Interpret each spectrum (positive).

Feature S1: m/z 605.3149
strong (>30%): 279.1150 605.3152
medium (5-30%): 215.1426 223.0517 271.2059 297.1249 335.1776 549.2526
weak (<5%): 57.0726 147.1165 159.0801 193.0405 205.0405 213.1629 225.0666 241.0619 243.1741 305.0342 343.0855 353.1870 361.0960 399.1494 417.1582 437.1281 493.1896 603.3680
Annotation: [M+H]+ of C33H50O6P2. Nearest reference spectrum Bis (2,4-di-tert-butylphenyl) pentaerythritol diphosphite, CC(C)(C)c1ccc(OP2OCC3(CO2)COP(Oc2ccc(C(C)(C)C)cc2C(C)(C)C)OC3)c(C(C)(C)C)c1; the fit is partial, so an isomer is as likely. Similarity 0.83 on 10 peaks. RT 7.3 min.

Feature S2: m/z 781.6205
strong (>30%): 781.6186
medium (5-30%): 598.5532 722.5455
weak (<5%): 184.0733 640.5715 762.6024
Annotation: C43H87N2NaO6P+; most likely C43H87N2O6P as [M+Na]+. No structure assigned. Class: Sphingolipids. (p = 0.90). RT 7.3 min.

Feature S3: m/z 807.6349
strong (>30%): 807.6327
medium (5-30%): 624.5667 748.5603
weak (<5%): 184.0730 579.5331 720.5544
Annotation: Lipid SM 40:2;O2 (C45H89N2O6P, [M+Na]+); chains and positions are not fixed. (p = 0.99). RT 7.3 min.

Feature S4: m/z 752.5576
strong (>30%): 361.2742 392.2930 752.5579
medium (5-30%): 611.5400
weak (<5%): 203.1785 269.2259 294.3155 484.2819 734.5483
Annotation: Lipid PE O-38:5 (C43H78NO7P, [M+H]+); chains and positions are not fixed. (p = 0.99). RT 7.4 min.

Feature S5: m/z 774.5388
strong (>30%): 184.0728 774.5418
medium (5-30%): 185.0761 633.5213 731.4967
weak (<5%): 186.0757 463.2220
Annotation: The ion is best explained as C45H77NO7P+. RT 7.4 min.

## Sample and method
Sample origin: Homo sapiens
Preparation in this study: Serum lipid extraction.
Clinical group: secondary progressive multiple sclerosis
Method: LC-QTOF positive mode
Material: serum
Study: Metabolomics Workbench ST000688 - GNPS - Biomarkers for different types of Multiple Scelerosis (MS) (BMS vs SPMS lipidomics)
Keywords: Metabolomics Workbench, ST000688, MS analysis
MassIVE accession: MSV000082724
